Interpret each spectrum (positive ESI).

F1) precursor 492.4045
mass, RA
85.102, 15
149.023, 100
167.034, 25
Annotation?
Likely formula C30H50O4 ([M+NH4]+, ion C30H54NO4+). Class: Benzene and substituted derivatives. Retention time: 429 s.
Ranked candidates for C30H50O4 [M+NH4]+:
- Diundecyl phthalate, CCCCCCCCCCCOC(=O)c1ccccc1C(=O)OCCCCCCCCCCC: 0.04
- bis(9-methyldecyl) benzene-1,4-dicarboxylate, CC(C)CCCCCCCCOC(=O)c1ccc(C(=O)OCCCCCCCCC(C)C)cc1: 0.03
- CCCCCCCCCCCCOC(=O)c1ccc(C(=O)OCCCCCCCCCC)cc1 (in silico): 0.03
- something else: 0.90
Annotated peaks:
- 85.102 = C6H13+
- 149.023 = C8H5O3+
- 167.034 = C8H7O4+

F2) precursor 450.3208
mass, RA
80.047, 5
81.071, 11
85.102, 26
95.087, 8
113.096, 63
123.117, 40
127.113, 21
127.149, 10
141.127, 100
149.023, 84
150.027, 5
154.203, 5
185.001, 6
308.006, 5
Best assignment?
Likely formula C26H40O5 ([M+NH4]+, ion C26H44NO5+). Class: Benzene and substituted derivatives. Retention time: 430 s.
Annotated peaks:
- 81.071 = C6H9+
- 85.102 = C6H13+
- 95.087 = C7H11+
- 113.096 = C7H13O+
- 123.117 = C9H15+
- 127.113 = C8H15O+
- 127.149 = C9H19+
- 141.127 = C9H17O+
- 149.023 = C8H5O3+

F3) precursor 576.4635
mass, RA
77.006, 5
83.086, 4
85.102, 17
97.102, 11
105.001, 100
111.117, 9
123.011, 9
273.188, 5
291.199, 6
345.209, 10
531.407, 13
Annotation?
Likely formula C32H62O5S ([M+NH4]+, ion C32H66NO5S+). Retention time: 433 s.
Annotated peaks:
- 77.006 = C2H5OS+
- 85.102 = C6H13+
- 97.102 = C7H13+
- 105.001 = C3H5O2S+
- 111.117 = C8H15+
- 123.011 = C3H7O3S+
- 273.188 = C15H29O2S+
- 291.199 = C15H31O3S+
- 531.407 = C30H59O5S+ (C2H7N lost)

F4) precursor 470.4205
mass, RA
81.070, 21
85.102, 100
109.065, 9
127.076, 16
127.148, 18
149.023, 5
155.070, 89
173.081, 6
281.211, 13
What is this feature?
The ion is C28H56NO4+. Class: Fatty Acyls. Retention time: 433 s.
Annotated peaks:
- 81.070 = C6H9+
- 85.102 = C6H13+
- 109.065 = C7H9O+
- 127.076 = C7H11O2+
- 127.148 = C9H19+
- 155.070 = C8H11O3+
- 173.081 = C8H13O4+

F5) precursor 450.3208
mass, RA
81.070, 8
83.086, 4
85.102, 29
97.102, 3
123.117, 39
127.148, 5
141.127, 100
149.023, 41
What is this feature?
The ion is C26H44NO5+. Retention time: 435 s.
Annotated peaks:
- 81.070 = C6H9+
- 85.102 = C6H13+
- 123.117 = C9H15+
- 127.148 = C9H19+
- 141.127 = C9H17O+
- 149.023 = C8H5O3+

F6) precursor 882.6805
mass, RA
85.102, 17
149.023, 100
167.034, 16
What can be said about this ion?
Not annotated. Retention time: 436 s.

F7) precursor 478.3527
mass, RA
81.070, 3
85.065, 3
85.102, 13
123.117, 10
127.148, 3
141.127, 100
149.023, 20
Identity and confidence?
Tentative composition C28H48NO5+. Retention time: 439 s.
Annotated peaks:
- 85.102 = C6H13+
- 123.117 = C9H15+
- 141.127 = C9H17O+
- 149.023 = C8H5O3+

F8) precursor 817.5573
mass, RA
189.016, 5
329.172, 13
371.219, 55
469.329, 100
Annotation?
Unassigned. Retention time: 439 s.

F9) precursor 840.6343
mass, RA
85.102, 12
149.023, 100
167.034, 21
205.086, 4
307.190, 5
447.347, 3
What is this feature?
Unassigned. Retention time: 440 s.

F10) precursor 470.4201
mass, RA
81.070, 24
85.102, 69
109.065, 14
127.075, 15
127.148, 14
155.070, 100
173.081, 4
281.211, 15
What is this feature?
The ion is C28H56NO4+. Class: Fatty Acyls. Retention time: 444 s.
Annotated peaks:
- 81.070 = C6H9+
- 85.102 = C6H13+
- 109.065 = C7H9O+
- 127.075 = C7H11O2+
- 127.148 = C9H19+
- 155.070 = C8H11O3+
- 173.081 = C8H13O4+

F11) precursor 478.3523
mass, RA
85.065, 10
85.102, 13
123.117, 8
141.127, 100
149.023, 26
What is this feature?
Tentative composition C28H48NO5+. Retention time: 444 s.
Annotated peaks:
- 85.065 = C5H9O+
- 85.102 = C6H13+
- 123.117 = C9H15+
- 141.127 = C9H17O+
- 149.023 = C8H5O3+

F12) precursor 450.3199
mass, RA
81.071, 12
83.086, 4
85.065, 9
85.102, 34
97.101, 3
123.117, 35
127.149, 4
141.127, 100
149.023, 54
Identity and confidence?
Likely formula C26H40O5 ([M+NH4]+, ion C26H44NO5+). Retention time: 448 s.
Annotated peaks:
- 81.071 = C6H9+
- 83.086 = C6H11+
- 85.065 = C5H9O+
- 85.102 = C6H13+
- 123.117 = C9H15+
- 141.127 = C9H17O+
- 149.023 = C8H5O3+

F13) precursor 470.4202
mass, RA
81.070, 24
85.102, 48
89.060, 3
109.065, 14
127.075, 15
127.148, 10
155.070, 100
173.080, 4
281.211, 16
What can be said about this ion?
The ion is C28H56NO4+. Retention time: 450 s.
Annotated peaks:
- 81.070 = C6H9+
- 85.102 = C6H13+
- 109.065 = C7H9O+
- 127.075 = C7H11O2+
- 127.148 = C9H19+
- 155.070 = C8H11O3+

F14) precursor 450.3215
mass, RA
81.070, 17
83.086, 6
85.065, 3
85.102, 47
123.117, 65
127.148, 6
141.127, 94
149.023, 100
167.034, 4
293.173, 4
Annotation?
The ion is C26H44NO5+. Class: Benzene and substituted derivatives. Retention time: 453 s.
Annotated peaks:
- 81.070 = C6H9+
- 83.086 = C6H11+
- 85.102 = C6H13+
- 123.117 = C9H15+
- 127.148 = C9H19+
- 141.127 = C9H17O+
- 149.023 = C8H5O3+

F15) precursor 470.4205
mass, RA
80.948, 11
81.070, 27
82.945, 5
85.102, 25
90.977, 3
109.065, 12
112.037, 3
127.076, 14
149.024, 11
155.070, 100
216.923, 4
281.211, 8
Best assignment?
The ion is C28H56NO4+. Class: Fatty Acyls. Retention time: 462 s.
Annotated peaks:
- 81.070 = C6H9+
- 85.102 = C6H13+
- 109.065 = C7H9O+
- 127.076 = C7H11O2+
- 155.070 = C8H11O3+

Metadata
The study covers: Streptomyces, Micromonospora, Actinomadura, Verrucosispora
MS platform: Q Exactive
Study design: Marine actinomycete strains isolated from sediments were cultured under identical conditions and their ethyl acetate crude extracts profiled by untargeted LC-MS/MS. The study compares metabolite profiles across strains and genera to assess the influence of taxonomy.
Time: 7 days
Medium: medium A1
Method: Q Exactive, C18, positive mode
Strain: PTE-076
Material: bacterial culture crude extract
Extract: ethyl acetate
Title: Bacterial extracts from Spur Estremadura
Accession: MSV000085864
